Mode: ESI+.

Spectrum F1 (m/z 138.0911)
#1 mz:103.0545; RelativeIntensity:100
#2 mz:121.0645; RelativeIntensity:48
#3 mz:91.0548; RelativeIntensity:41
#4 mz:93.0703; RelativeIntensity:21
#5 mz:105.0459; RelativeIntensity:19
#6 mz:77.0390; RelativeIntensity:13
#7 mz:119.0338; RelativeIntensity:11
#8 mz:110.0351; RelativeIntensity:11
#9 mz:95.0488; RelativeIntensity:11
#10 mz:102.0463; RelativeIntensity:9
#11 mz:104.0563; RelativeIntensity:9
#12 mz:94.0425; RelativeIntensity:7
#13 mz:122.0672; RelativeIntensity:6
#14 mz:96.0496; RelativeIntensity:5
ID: Tentative: Tyramine (C8H11NO, [M+H]+), NCCc1ccc(O)cc1, or a close isomer. Retention time: 0.4 min.

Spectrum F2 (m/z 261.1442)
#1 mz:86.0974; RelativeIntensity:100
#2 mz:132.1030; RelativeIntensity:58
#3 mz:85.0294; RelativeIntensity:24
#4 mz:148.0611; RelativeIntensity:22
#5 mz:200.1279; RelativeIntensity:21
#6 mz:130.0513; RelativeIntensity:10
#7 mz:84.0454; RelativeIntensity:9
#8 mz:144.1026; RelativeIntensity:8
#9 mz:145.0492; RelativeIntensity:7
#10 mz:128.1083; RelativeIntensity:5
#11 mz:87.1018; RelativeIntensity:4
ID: Likely formula C11H20N2O5 ([M+H]+, ion C11H21N2O5+). Retention time: 0.4 min.
Possible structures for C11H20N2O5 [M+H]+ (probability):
gamma-Glutamylleucine, CC(C)CC(NC(=O)CCC(N)C(=O)O)C(=O)O 22%
gamma-Glu-Ile, CCC(C)C(NC(=O)CCC(N)C(=O)O)C(=O)O 9%
2-[[(4S)-4-amino-4-carboxybutanoyl]amino]hexanoic acid, CCCCC(NC(=O)CCC(N)C(=O)O)C(=O)O 5%
Glu-Leu, CC(C)CC(NC(=O)C(N)CCC(=O)O)C(=O)O 4%
other 60%

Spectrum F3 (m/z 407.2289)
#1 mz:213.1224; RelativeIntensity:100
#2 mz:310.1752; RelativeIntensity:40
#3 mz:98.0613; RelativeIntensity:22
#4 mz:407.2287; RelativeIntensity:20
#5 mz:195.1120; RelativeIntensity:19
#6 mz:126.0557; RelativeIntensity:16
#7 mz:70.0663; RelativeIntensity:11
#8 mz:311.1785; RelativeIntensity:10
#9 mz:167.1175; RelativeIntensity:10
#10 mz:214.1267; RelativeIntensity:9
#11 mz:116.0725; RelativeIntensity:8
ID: Main product ions: 310.1752 C15H24N3O4+, 213.1224 C10H17N2O3+, 195.1120 C10H15N2O2+, 167.1175 C9H15N2O+, 126.0557 C6H8NO2+. Likely formula C20H30N4O5 ([M+H]+, ion C20H31N4O5+). Retention time: 0.5 min.
Possible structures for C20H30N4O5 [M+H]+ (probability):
O=C(O)C1CCCN1C(=O)C1CCCN1C(=O)C1CCCN1C(=O)C1CCCN1 (in silico) 22%
O=C(OC(=O)C1CCCN1C(=O)C1CCCN1)C1CCCN1C(=O)C1CCCN1 4%
other 74%

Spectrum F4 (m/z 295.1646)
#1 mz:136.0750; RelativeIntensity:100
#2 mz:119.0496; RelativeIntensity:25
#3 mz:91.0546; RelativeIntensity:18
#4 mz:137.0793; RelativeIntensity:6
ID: H-Tyr-Leu-OH, CC(C)CC(NC(=O)C(N)Cc1ccc(O)cc1)C(=O)O or a close isomer (C15H22N2O4, [M+H]+). Likely class: Carboxylic acids and derivatives. Retention time: 2.1 min.
Possible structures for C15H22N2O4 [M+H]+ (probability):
H-Tyr-Leu-OH, CC(C)CC(NC(=O)C(N)Cc1ccc(O)cc1)C(=O)O 41%
H-Tyr-Ile-OH, CCC(C)C(NC(=O)C(N)Cc1ccc(O)cc1)C(=O)O 9%
other 50%

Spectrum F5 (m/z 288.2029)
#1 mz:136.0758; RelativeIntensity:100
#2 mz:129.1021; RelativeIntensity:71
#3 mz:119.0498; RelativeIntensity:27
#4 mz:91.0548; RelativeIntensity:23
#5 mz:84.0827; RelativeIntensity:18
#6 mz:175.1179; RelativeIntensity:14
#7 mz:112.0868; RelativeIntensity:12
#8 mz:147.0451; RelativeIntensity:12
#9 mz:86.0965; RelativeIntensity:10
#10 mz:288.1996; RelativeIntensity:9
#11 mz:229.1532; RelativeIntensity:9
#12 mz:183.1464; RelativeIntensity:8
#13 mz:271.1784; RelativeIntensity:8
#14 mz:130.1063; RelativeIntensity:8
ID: Fragments: 136.0758 C8H10NO+, 129.1021 C6H13N2O+, 119.0498 C8H7O+. Ion formula C12H26N5O3+; adduct and structure open. Retention time: 3.1 min.

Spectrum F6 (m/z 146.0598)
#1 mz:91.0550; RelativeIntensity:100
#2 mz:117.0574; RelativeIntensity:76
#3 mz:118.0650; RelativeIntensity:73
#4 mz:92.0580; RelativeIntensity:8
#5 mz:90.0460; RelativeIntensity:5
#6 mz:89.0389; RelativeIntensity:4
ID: Ion formula C9H8NO+; adduct and structure open. Retention time: 3.6 min.

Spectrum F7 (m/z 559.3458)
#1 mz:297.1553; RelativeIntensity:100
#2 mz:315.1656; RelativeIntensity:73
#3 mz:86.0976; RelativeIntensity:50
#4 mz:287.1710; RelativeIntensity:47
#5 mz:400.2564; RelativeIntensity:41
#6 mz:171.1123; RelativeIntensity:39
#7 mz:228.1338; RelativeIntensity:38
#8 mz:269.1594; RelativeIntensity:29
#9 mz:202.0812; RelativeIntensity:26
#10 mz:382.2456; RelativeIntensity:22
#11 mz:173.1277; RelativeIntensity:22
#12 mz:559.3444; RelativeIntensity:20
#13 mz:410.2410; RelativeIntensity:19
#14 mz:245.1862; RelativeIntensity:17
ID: Likely formula C25H46N6O8 ([M+H]+, ion C25H47N6O8+). Retention time: 3.9 min.

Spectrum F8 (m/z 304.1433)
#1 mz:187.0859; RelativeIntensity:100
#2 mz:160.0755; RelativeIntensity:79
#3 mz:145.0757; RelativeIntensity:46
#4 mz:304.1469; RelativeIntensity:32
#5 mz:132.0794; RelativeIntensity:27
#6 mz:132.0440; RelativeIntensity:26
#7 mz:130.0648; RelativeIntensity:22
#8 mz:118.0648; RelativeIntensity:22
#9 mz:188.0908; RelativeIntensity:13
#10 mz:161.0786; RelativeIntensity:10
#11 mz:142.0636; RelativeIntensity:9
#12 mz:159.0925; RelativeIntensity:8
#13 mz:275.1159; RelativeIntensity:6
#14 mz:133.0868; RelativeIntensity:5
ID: Likely formula C19H17N3O ([M+H]+, ion C19H18N3O+). Retention time: 4.0 min.
Possible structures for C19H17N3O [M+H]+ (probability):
O=C1Nc2ccccc2C12CCNC2c1c[nH]c2ccccc12 (in silico) 15%
other 85%

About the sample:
Source given for the study: food metagenome
Acquired on: maXis
Run details: extract: ethanol; material: beef; method: C18 reversed-phase UHPLC, maXis Impact, positive mode
Dataset: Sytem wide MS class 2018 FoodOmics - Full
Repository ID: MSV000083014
